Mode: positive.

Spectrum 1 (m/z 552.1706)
(139.0388 2%) | (157.0494 3%) | (163.0388 100%) <C9H7O3+> | (164.0422 23%) | (165.0440 4%) |
(175.0602 3%) | (273.0596 7%) <C11H13O8+> | (297.0755 10%) <C17H13O5+> | (325.0703 8%) <C18H13O6+> | (374.0756 5%) |
(375.0787 7%) | (393.0488 3%) | (405.0706 2%) | (411.0597 7%) | (412.0633 4%) |
(429.0704 6%) | (430.0736 3%) | (499.1228 7%) <C25H23O11+>
Result: Likely formula C25H26O13 ([M+NH4]+, ion C25H30NO13+). Eluted at 186 s.

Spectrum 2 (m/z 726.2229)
(111.0441 5%) <C6H7O2+> | (129.0546 6%) <C6H9O3+> | (139.0389 11%) <C7H7O3+> | (157.0495 13%) <C7H9O4+> | (163.0388 100%) <C9H7O3+> |
(175.0600 17%) <C7H11O5+> | (245.0806 2%) | (269.0800 3%) | (273.0603 17%) <C11H13O8+> | (279.0643 3%) |
(297.0754 18%) <C17H13O5+> | (325.0698 18%) <C18H13O6+> | (337.0926 3%) | (343.0819 4%) <C18H15O7+> | (355.1020 14%) <C16H19O9+> |
(447.1129 20%) <C18H23O13+> | (499.1234 23%) <C25H23O11+> | (517.1342 9%) <C25H25O12+>
Result: Likely formula C32H36O18 ([M+NH4]+, ion C32H40NO18+). Eluted at 187 s.
Chance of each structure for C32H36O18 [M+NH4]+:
  0.11 O=C(OC1CC(O)(C(=O)O)CC(O)C1O)C1C(C(=O)OC2CC(O)(C(=O)O)CC(O)C2O)C(c2ccc(O)c(O)c2)C1c1ccc(O)c(O)c1
  0.89 other

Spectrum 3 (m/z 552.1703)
(145.0280 2%) | (157.0495 4%) | (163.0388 100%) <C9H7O3+> | (164.0422 24%) | (165.0440 4%) |
(175.0599 3%) | (193.0709 3%) | (273.0594 6%) | (297.0755 11%) <C17H13O5+> | (325.0699 8%) <C18H13O6+> |
(374.0756 6%) | (375.0784 9%) | (393.0492 4%) | (411.0595 7%) | (412.0627 4%) |
(429.0694 6%) <C17H17O13+> | (430.0741 3%) | (499.1228 7%) <C25H23O11+>
Result: Likely formula C25H26O13 ([M+NH4]+, ion C25H30NO13+). Eluted at 187 s.

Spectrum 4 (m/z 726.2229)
(111.0441 4%) | (129.0547 4%) <C6H9O3+> | (139.0389 10%) <C7H7O3+> | (157.0495 12%) <C7H9O4+> | (163.0388 100%) <C9H7O3+> |
(175.0600 13%) <C7H11O5+> | (269.0807 2%) | (273.0601 14%) <C11H13O8+> | (279.0641 2%) | (297.0754 14%) <C17H13O5+> |
(307.0596 1%) | (325.0703 14%) <C18H13O6+> | (337.0917 3%) | (343.0812 5%) <C18H15O7+> | (355.1017 12%) <C16H19O9+> |
(447.1133 13%) <C18H23O13+> | (499.1233 19%) <C25H23O11+> | (517.1342 7%) <C25H25O12+>
Result: Likely formula C32H36O18 ([M+NH4]+, ion C32H40NO18+). Eluted at 188 s.
Chance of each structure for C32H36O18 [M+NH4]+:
  0.11 O=C(OC1CC(O)(C(=O)O)CC(O)C1O)C1C(C(=O)OC2CC(O)(C(=O)O)CC(O)C2O)C(c2ccc(O)c(O)c2)C1c1ccc(O)c(O)c1
  0.89 other

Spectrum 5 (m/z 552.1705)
(139.0387 3%) | (157.0496 4%) | (163.0388 100%) <C9H7O3+> | (164.0422 25%) | (165.0438 4%) |
(175.0599 3%) | (273.0599 7%) <C11H13O8+> | (297.0754 11%) <C17H13O5+> | (325.0706 9%) <C18H13O6+> | (374.0756 5%) |
(375.0780 8%) | (393.0490 3%) | (405.0693 3%) | (411.0587 7%) <C17H15O12+> | (412.0618 4%) |
(429.0702 6%) | (430.0737 3%) | (499.1229 7%) <C25H23O11+>
Result: Likely formula C25H26O13 ([M+NH4]+, ion C25H30NO13+). Eluted at 189 s.

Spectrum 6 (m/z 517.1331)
(69.0343 5%) <C4H5O+> | (111.0442 17%) <C6H7O2+> | (123.0441 9%) <C7H7O2+> | (129.0545 11%) <C6H9O3+> | (139.0388 7%) <C7H7O3+> |
(163.0388 100%) <C9H7O3+> | (209.0443 6%) <C10H9O5+> | (227.0544 14%) <C10H11O6+> | (251.0703 8%) <C16H11O3+> | (269.0804 30%) <C16H13O4+> |
(273.0598 28%) <C11H13O8+> | (279.0647 35%) <C17H11O4+> | (283.0602 6%) <C16H11O5+> | (297.0753 96%) <C17H13O5+> | (307.0595 18%) <C18H11O5+> |
(325.0701 67%) <C18H13O6+> | (343.0794 8%) | (499.1222 19%) <C25H23O11+>
Result: The ion is C25H25O12+. Eluted at 192 s.

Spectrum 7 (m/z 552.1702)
(145.0282 3%) | (157.0495 3%) | (163.0388 100%) <C9H7O3+> | (164.0421 24%) | (165.0438 4%) |
(175.0597 3%) | (273.0597 6%) <C11H13O8+> | (297.0753 11%) <C17H13O5+> | (325.0704 7%) <C18H13O6+> | (374.0756 4%) |
(375.0781 8%) | (393.0488 4%) | (405.0702 2%) | (411.0591 7%) | (412.0629 4%) |
(429.0705 5%) | (430.0732 3%) | (499.1233 7%) <C25H23O11+>
Result: Likely formula C25H26O13 ([M+NH4]+, ion C25H30NO13+). Eluted at 193 s.

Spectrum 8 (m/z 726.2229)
(111.0441 4%) | (129.0546 4%) <C6H9O3+> | (139.0388 8%) <C7H7O3+> | (157.0495 12%) <C7H9O4+> | (163.0387 100%) <C9H7O3+> |
(175.0599 15%) <C7H11O5+> | (269.0817 2%) | (273.0601 11%) <C11H13O8+> | (279.0660 2%) | (297.0751 13%) <C17H13O5+> |
(307.0599 2%) | (325.0702 14%) <C18H13O6+> | (337.0904 4%) | (343.0806 3%) | (355.1018 12%) <C16H19O9+> |
(447.1127 9%) <C18H23O13+> | (499.1229 24%) <C25H23O11+> | (517.1334 8%) <C25H25O12+>
Result: Likely formula C32H36O18 ([M+NH4]+, ion C32H40NO18+). Eluted at 193 s.
Chance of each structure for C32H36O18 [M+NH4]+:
  0.11 O=C(OC1CC(O)(C(=O)O)CC(O)C1O)C1C(C(=O)OC2CC(O)(C(=O)O)CC(O)C2O)C(c2ccc(O)c(O)c2)C1c1ccc(O)c(O)c1
  0.89 other

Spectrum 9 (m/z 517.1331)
(99.0081 4%) <C4H3O3+> | (111.0442 13%) <C6H7O2+> | (123.0441 9%) <C7H7O2+> | (129.0545 11%) <C6H9O3+> | (139.0387 9%) <C7H7O3+> |
(163.0388 91%) <C9H7O3+> | (227.0548 8%) <C10H11O6+> | (251.0709 9%) <C16H11O3+> | (269.0802 24%) <C16H13O4+> | (273.0603 29%) <C11H13O8+> |
(279.0648 35%) <C17H11O4+> | (283.0591 7%) | (297.0753 100%) <C17H13O5+> | (307.0596 18%) <C18H11O5+> | (325.0702 61%) <C18H13O6+> |
(337.0926 4%) <C16H17O8+> | (343.0810 11%) <C18H15O7+> | (499.1211 18%)
Result: The ion is C25H25O12+. Eluted at 194 s.

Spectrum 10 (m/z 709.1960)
(111.0443 7%) <C6H7O2+> | (129.0545 9%) <C6H9O3+> | (139.0389 14%) <C7H7O3+> | (157.0495 14%) <C7H9O4+> | (163.0388 100%) <C9H7O3+> |
(175.0601 10%) <C7H11O5+> | (269.0805 3%) | (273.0595 4%) | (279.0660 4%) <C17H11O4+> | (283.0596 1%) |
(297.0755 17%) <C17H13O5+> | (307.0598 3%) | (319.0818 2%) | (325.0703 14%) <C18H13O6+> | (337.0920 3%) |
(343.0784 2%) | (447.1127 4%) | (499.1242 6%) <C25H23O11+>
Result: Likely formula C32H36O18 ([M+H]+, ion C32H37O18+). Eluted at 194 s.

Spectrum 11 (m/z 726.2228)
(111.0442 6%) <C6H7O2+> | (129.0546 7%) <C6H9O3+> | (139.0389 18%) <C7H7O3+> | (157.0494 21%) <C7H9O4+> | (163.0388 100%) <C9H7O3+> |
(175.0600 25%) <C7H11O5+> | (269.0804 3%) | (273.0600 21%) <C11H13O8+> | (279.0648 3%) | (297.0754 24%) <C17H13O5+> |
(307.0603 3%) | (325.0701 25%) <C18H13O6+> | (337.0918 3%) | (343.0805 6%) <C18H15O7+> | (355.1019 13%) <C16H19O9+> |
(447.1127 18%) <C18H23O13+> | (499.1228 32%) <C25H23O11+> | (517.1336 11%) <C25H25O12+>
Result: Likely formula C32H36O18 ([M+NH4]+, ion C32H40NO18+). Eluted at 194 s.
Chance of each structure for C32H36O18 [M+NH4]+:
  0.17 O=C(OC1CC(O)(C(=O)O)CC(O)C1O)C1C(C(=O)OC2CC(O)(C(=O)O)CC(O)C2O)C(c2ccc(O)c(O)c2)C1c1ccc(O)c(O)c1
  0.83 other

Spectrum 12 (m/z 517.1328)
(69.0342 4%) <C4H5O+> | (111.0443 13%) <C6H7O2+> | (123.0439 8%) <C7H7O2+> | (129.0551 8%) <C6H9O3+> | (139.0392 8%) <C7H7O3+> |
(157.0498 6%) <C7H9O4+> | (163.0388 97%) <C9H7O3+> | (227.0544 10%) <C10H11O6+> | (251.0698 9%) <C16H11O3+> | (269.0803 31%) <C16H13O4+> |
(273.0598 27%) <C11H13O8+> | (279.0649 34%) <C17H11O4+> | (283.0614 8%) <C16H11O5+> | (297.0756 100%) <C17H13O5+> | (307.0599 22%) <C18H11O5+> |
(325.0701 64%) <C18H13O6+> | (343.0807 12%) <C18H15O7+> | (499.1224 18%) <C25H23O11+>
Result: The ion is C25H25O12+. Eluted at 195 s.

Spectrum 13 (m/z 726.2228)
(111.0442 11%) <C6H7O2+> | (129.0547 13%) <C6H9O3+> | (139.0389 25%) <C7H7O3+> | (157.0494 34%) <C7H9O4+> | (163.0388 100%) <C9H7O3+> |
(175.0599 45%) <C7H11O5+> | (245.0809 4%) | (269.0811 5%) <C16H13O4+> | (273.0601 32%) <C11H13O8+> | (279.0649 5%) <C17H11O4+> |
(297.0754 41%) <C17H13O5+> | (307.0596 4%) <C18H11O5+> | (325.0701 41%) <C18H13O6+> | (343.0807 9%) <C18H15O7+> | (355.1020 14%) <C16H19O9+> |
(447.1128 24%) <C18H23O13+> | (499.1229 54%) <C25H23O11+> | (517.1339 19%) <C25H25O12+>
Result: Likely formula C32H36O18 ([M+NH4]+, ion C32H40NO18+). Eluted at 196 s.
Chance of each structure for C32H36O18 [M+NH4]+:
  0.17 O=C(OC1CC(O)(C(=O)O)CC(O)C1O)C1C(C(=O)OC2CC(O)(C(=O)O)CC(O)C2O)C(c2ccc(O)c(O)c2)C1c1ccc(O)c(O)c1
  0.83 other

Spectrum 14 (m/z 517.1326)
(69.0342 4%) | (111.0442 12%) <C6H7O2+> | (123.0442 8%) <C7H7O2+> | (129.0547 8%) <C6H9O3+> | (139.0391 9%) <C7H7O3+> |
(157.0492 5%) <C7H9O4+> | (163.0388 100%) <C9H7O3+> | (227.0541 9%) | (251.0699 9%) <C16H11O3+> | (269.0806 24%) <C16H13O4+> |
(273.0600 22%) <C11H13O8+> | (279.0649 29%) <C17H11O4+> | (283.0596 9%) <C16H11O5+> | (297.0755 92%) <C17H13O5+> | (307.0595 21%) <C18H11O5+> |
(325.0703 66%) <C18H13O6+> | (343.0811 9%) <C18H15O7+> | (499.1228 15%) <C25H23O11+>
Result: The ion is C25H25O12+. Eluted at 196 s.

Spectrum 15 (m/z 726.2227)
(111.0443 19%) <C6H7O2+> | (129.0546 23%) <C6H9O3+> | (139.0389 49%) <C7H7O3+> | (157.0494 62%) <C7H9O4+> | (163.0388 100%) <C9H7O3+> |
(175.0600 76%) <C7H11O5+> | (245.0807 6%) <C14H13O4+> | (269.0805 9%) <C16H13O4+> | (273.0601 58%) <C11H13O8+> | (279.0650 9%) <C17H11O4+> |
(297.0754 69%) <C17H13O5+> | (307.0601 7%) <C18H11O5+> | (325.0703 71%) <C18H13O6+> | (343.0807 18%) <C18H15O7+> | (355.1018 16%) <C16H19O9+> |
(447.1129 34%) <C18H23O13+> | (499.1229 81%) <C25H23O11+> | (517.1335 33%) <C25H25O12+>
Result: Likely formula C32H36O18 ([M+NH4]+, ion C32H40NO18+). Eluted at 197 s.
Chance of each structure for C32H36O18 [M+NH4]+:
  0.17 O=C(OC1CC(O)(C(=O)O)CC(O)C1O)C1C(C(=O)OC2CC(O)(C(=O)O)CC(O)C2O)C(c2ccc(O)c(O)c2)C1c1ccc(O)c(O)c1
  0.83 other

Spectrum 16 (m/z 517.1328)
(111.0443 13%) <C6H7O2+> | (123.0441 9%) <C7H7O2+> | (129.0546 11%) <C6H9O3+> | (139.0389 9%) <C7H7O3+> | (157.0494 5%) <C7H9O4+> |
(163.0388 37%) <C9H7O3+> | (209.0442 4%) | (227.0542 8%) <C10H11O6+> | (251.0699 11%) <C16H11O3+> | (269.0807 28%) <C16H13O4+> |
(273.0602 23%) <C11H13O8+> | (279.0649 35%) <C17H11O4+> | (283.0600 6%) <C16H11O5+> | (297.0754 100%) <C17H13O5+> | (307.0600 22%) <C18H11O5+> |
(325.0702 65%) <C18H13O6+> | (343.0818 9%) <C18H15O7+> | (499.1232 16%) <C25H23O11+>
Result: The ion is C25H25O12+. Eluted at 197 s.

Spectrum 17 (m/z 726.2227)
(111.0442 22%) <C6H7O2+> | (129.0547 25%) <C6H9O3+> | (139.0389 53%) <C7H7O3+> | (157.0495 73%) <C7H9O4+> | (163.0388 39%) <C9H7O3+> |
(175.0599 92%) <C7H11O5+> | (245.0807 7%) <C14H13O4+> | (269.0808 10%) <C16H13O4+> | (273.0601 65%) <C11H13O8+> | (279.0649 11%) <C17H11O4+> |
(297.0754 84%) <C17H13O5+> | (307.0598 9%) <C18H11O5+> | (325.0702 79%) <C18H13O6+> | (343.0808 23%) <C18H15O7+> | (355.1020 6%) <C16H19O9+> |
(447.1127 29%) <C18H23O13+> | (499.1230 100%) <C25H23O11+> | (517.1338 37%) <C25H25O12+>
Result: Likely formula C32H36O18 ([M+NH4]+, ion C32H40NO18+). Eluted at 198 s.
Chance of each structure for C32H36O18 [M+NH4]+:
  0.17 O=C(OC1CC(O)(C(=O)O)CC(O)C1O)C1C(C(=O)OC2CC(O)(C(=O)O)CC(O)C2O)C(c2ccc(O)c(O)c2)C1c1ccc(O)c(O)c1
  0.83 other

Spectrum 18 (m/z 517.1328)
(83.0498 3%) | (111.0443 13%) <C6H7O2+> | (123.0442 8%) <C7H7O2+> | (129.0545 8%) <C6H9O3+> | (139.0388 8%) <C7H7O3+> |
(157.0493 5%) <C7H9O4+> | (163.0388 42%) <C9H7O3+> | (227.0542 6%) <C10H11O6+> | (251.0700 9%) <C16H11O3+> | (269.0806 29%) <C16H13O4+> |
(273.0601 17%) <C11H13O8+> | (279.0649 34%) <C17H11O4+> | (283.0598 4%) | (297.0754 100%) <C17H13O5+> | (307.0597 21%) <C18H11O5+> |
(325.0702 67%) <C18H13O6+> | (343.0812 7%) <C18H15O7+> | (499.1229 15%) <C25H23O11+>
Result: The ion is C25H25O12+. Eluted at 199 s.

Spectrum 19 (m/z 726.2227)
(111.0442 26%) <C6H7O2+> | (121.0285 6%) <C7H5O2+> | (129.0546 35%) <C6H9O3+> | (139.0389 71%) <C7H7O3+> | (157.0495 93%) <C7H9O4+> |
(163.0389 55%) <C9H7O3+> | (175.0600 100%) <C7H11O5+> | (245.0805 7%) <C14H13O4+> | (269.0804 12%) <C16H13O4+> | (273.0603 45%) <C11H13O8+> |
(279.0648 12%) <C17H11O4+> | (297.0755 91%) <C17H13O5+> | (307.0595 10%) <C18H11O5+> | (325.0703 73%) <C18H13O6+> | (343.0811 15%) <C18H15O7+> |
(447.1122 16%) <C18H23O13+> | (499.1231 58%) <C25H23O11+> | (517.1348 14%) <C25H25O12+>
Result: Likely formula C32H36O18 ([M+NH4]+, ion C32H40NO18+). Eluted at 199 s.
Chance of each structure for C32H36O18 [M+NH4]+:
  0.17 O=C(OC1CC(O)(C(=O)O)CC(O)C1O)C1C(C(=O)OC2CC(O)(C(=O)O)CC(O)C2O)C(c2ccc(O)c(O)c2)C1c1ccc(O)c(O)c1
  0.83 other

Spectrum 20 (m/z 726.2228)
(111.0443 19%) <C6H7O2+> | (129.0546 28%) <C6H9O3+> | (139.0389 51%) <C7H7O3+> | (157.0495 72%) <C7H9O4+> | (163.0388 100%) <C9H7O3+> |
(175.0600 70%) <C7H11O5+> | (245.0810 6%) <C14H13O4+> | (269.0801 9%) <C16H13O4+> | (273.0603 33%) <C11H13O8+> | (279.0649 10%) <C17H11O4+> |
(297.0755 63%) <C17H13O5+> | (307.0606 9%) <C18H11O5+> | (325.0703 58%) <C18H13O6+> | (343.0811 14%) <C18H15O7+> | (355.1037 8%) <C16H19O9+> |
(447.1122 20%) <C18H23O13+> | (499.1233 41%) <C25H23O11+> | (517.1337 10%) <C25H25O12+>
Result: Likely formula C32H36O18 ([M+NH4]+, ion C32H40NO18+). Eluted at 200 s.
Chance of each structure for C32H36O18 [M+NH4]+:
  0.17 O=C(OC1CC(O)(C(=O)O)CC(O)C1O)C1C(C(=O)OC2CC(O)(C(=O)O)CC(O)C2O)C(c2ccc(O)c(O)c2)C1c1ccc(O)c(O)c1
  0.83 other

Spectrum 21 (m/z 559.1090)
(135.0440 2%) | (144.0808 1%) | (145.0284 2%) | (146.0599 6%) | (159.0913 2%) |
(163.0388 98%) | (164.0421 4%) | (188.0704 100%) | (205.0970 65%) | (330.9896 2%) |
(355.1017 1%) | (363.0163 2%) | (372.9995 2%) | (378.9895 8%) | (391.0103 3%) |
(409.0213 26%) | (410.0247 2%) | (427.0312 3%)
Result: No confident match or formula. Eluted at 201 s.

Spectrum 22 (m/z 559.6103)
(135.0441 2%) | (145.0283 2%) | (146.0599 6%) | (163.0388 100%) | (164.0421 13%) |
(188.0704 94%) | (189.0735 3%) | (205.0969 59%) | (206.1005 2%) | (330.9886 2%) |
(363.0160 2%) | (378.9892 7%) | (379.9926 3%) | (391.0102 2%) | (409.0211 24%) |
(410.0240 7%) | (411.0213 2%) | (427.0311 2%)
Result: Unknown. Eluted at 201 s.

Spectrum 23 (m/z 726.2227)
(111.0442 12%) <C6H7O2+> | (129.0546 14%) <C6H9O3+> | (139.0389 28%) <C7H7O3+> | (157.0495 36%) <C7H9O4+> | (163.0388 100%) <C9H7O3+> |
(175.0600 43%) <C7H11O5+> | (269.0812 6%) <C16H13O4+> | (273.0601 39%) <C11H13O8+> | (279.0649 6%) <C17H11O4+> | (297.0754 44%) <C17H13O5+> |
(307.0595 5%) <C18H11O5+> | (325.0701 43%) <C18H13O6+> | (337.0911 7%) <C16H17O8+> | (343.0807 12%) <C18H15O7+> | (355.1021 15%) <C16H19O9+> |
(447.1128 45%) <C18H23O13+> | (499.1228 56%) <C25H23O11+> | (517.1339 20%) <C25H25O12+>
Result: Likely formula C32H36O18 ([M+NH4]+, ion C32H40NO18+). Eluted at 202 s.
Chance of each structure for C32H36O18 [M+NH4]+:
  0.17 O=C(OC1CC(O)(C(=O)O)CC(O)C1O)C1C(C(=O)OC2CC(O)(C(=O)O)CC(O)C2O)C(c2ccc(O)c(O)c2)C1c1ccc(O)c(O)c1
  0.83 other

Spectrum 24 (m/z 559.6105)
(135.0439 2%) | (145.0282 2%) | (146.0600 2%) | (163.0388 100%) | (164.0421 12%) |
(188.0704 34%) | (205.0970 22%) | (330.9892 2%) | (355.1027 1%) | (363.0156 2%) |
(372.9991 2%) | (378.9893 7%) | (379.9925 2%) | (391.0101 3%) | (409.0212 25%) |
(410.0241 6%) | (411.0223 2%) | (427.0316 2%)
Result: Unassigned. Eluted at 202 s.

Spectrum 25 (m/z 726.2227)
(111.0442 12%) <C6H7O2+> | (129.0546 13%) <C6H9O3+> | (139.0388 24%) <C7H7O3+> | (157.0493 28%) <C7H9O4+> | (163.0387 100%) <C9H7O3+> |
(175.0599 32%) <C7H11O5+> | (269.0800 6%) <C16H13O4+> | (273.0600 40%) <C11H13O8+> | (279.0651 6%) <C17H11O4+> | (297.0753 44%) <C17H13O5+> |
(307.0589 5%) | (325.0700 41%) <C18H13O6+> | (337.0910 7%) <C16H17O8+> | (343.0805 11%) <C18H15O7+> | (355.1014 14%) <C16H19O9+> |
(447.1125 84%) <C18H23O13+> | (499.1227 53%) <C25H23O11+> | (517.1331 15%) <C25H25O12+>
Result: Likely formula C32H36O18 ([M+NH4]+, ion C32H40NO18+). Eluted at 203 s.
Chance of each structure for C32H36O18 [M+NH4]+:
  0.17 O=C(OC1CC(O)(C(=O)O)CC(O)C1O)C1C(C(=O)OC2CC(O)(C(=O)O)CC(O)C2O)C(c2ccc(O)c(O)c2)C1c1ccc(O)c(O)c1
  0.83 other

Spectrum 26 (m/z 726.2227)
(111.0443 10%) <C6H7O2+> | (129.0547 13%) <C6H9O3+> | (139.0389 18%) <C7H7O3+> | (157.0495 24%) <C7H9O4+> | (163.0388 100%) <C9H7O3+> |
(175.0601 17%) <C7H11O5+> | (269.0808 5%) <C16H13O4+> | (273.0602 23%) <C11H13O8+> | (279.0655 5%) <C17H11O4+> | (297.0755 30%) <C17H13O5+> |
(307.0595 4%) <C18H11O5+> | (325.0702 25%) <C18H13O6+> | (337.0916 6%) <C16H17O8+> | (343.0808 5%) <C18H15O7+> | (355.1020 5%) <C16H19O9+> |
(429.1015 3%) | (447.1130 50%) <C18H23O13+> | (499.1232 21%) <C25H23O11+>
Result: Likely formula C32H36O18 ([M+NH4]+, ion C32H40NO18+). Eluted at 204 s.
Chance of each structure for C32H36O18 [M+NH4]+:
  0.17 O=C(OC1CC(O)(C(=O)O)CC(O)C1O)C1C(C(=O)OC2CC(O)(C(=O)O)CC(O)C2O)C(c2ccc(O)c(O)c2)C1c1ccc(O)c(O)c1
  0.83 other

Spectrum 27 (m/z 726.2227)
(111.0442 10%) <C6H7O2+> | (129.0547 12%) <C6H9O3+> | (139.0389 16%) <C7H7O3+> | (157.0495 23%) <C7H9O4+> | (163.0388 100%) <C9H7O3+> |
(175.0601 14%) <C7H11O5+> | (269.0811 5%) <C16H13O4+> | (273.0603 22%) <C11H13O8+> | (279.0656 5%) <C17H11O4+> | (297.0753 30%) <C17H13O5+> |
(307.0593 4%) <C18H11O5+> | (325.0703 26%) <C18H13O6+> | (337.0910 6%) <C16H17O8+> | (343.0812 5%) <C18H15O7+> | (355.1023 4%) <C16H19O9+> |
(429.1025 3%) | (447.1129 47%) <C18H23O13+> | (499.1227 19%) <C25H23O11+>
Result: Likely formula C32H36O18 ([M+NH4]+, ion C32H40NO18+). Eluted at 205 s.
Chance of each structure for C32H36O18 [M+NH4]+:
  0.17 O=C(OC1CC(O)(C(=O)O)CC(O)C1O)C1C(C(=O)OC2CC(O)(C(=O)O)CC(O)C2O)C(c2ccc(O)c(O)c2)C1c1ccc(O)c(O)c1
  0.83 other

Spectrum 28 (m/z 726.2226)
(111.0443 14%) <C6H7O2+> | (129.0546 19%) <C6H9O3+> | (139.0389 24%) <C7H7O3+> | (157.0495 34%) <C7H9O4+> | (163.0388 100%) <C9H7O3+> |
(175.0600 22%) <C7H11O5+> | (269.0807 6%) <C16H13O4+> | (273.0602 30%) <C11H13O8+> | (279.0651 7%) <C17H11O4+> | (297.0753 39%) <C17H13O5+> |
(307.0607 5%) <C18H11O5+> | (325.0702 35%) <C18H13O6+> | (337.0913 6%) <C16H17O8+> | (343.0805 9%) <C18H15O7+> | (355.1023 7%) <C16H19O9+> |
(447.1127 63%) <C18H23O13+> | (499.1231 29%) <C25H23O11+> | (517.1335 5%) <C25H25O12+>
Result: Likely formula C32H36O18 ([M+NH4]+, ion C32H40NO18+). Eluted at 206 s.
Chance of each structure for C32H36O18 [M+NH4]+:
  0.17 O=C(OC1CC(O)(C(=O)O)CC(O)C1O)C1C(C(=O)OC2CC(O)(C(=O)O)CC(O)C2O)C(c2ccc(O)c(O)c2)C1c1ccc(O)c(O)c1
  0.83 other

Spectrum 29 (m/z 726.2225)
(111.0443 19%) <C6H7O2+> | (129.0546 23%) <C6H9O3+> | (139.0389 32%) <C7H7O3+> | (157.0494 41%) <C7H9O4+> | (163.0388 65%) <C9H7O3+> |
(175.0600 27%) <C7H11O5+> | (227.0537 5%) | (269.0810 8%) <C16H13O4+> | (273.0601 36%) <C11H13O8+> | (279.0648 10%) <C17H11O4+> |
(297.0753 52%) <C17H13O5+> | (307.0602 8%) <C18H11O5+> | (325.0702 43%) <C18H13O6+> | (343.0807 8%) <C18H15O7+> | (429.1031 6%) <C18H21O12+> |
(447.1129 100%) <C18H23O13+> | (499.1229 31%) <C25H23O11+> | (517.1341 5%) <C25H25O12+>
Result: Likely formula C32H36O18 ([M+NH4]+, ion C32H40NO18+). Eluted at 208 s.
Chance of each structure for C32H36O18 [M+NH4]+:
  0.17 O=C(OC1CC(O)(C(=O)O)CC(O)C1O)C1C(C(=O)OC2CC(O)(C(=O)O)CC(O)C2O)C(c2ccc(O)c(O)c2)C1c1ccc(O)c(O)c1
  0.83 other

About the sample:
Species: Vaccinium angustifolium
Instrument: Orbitrap Fusion
Setting: botanical garden, adult live plants
Material: leaf
Study: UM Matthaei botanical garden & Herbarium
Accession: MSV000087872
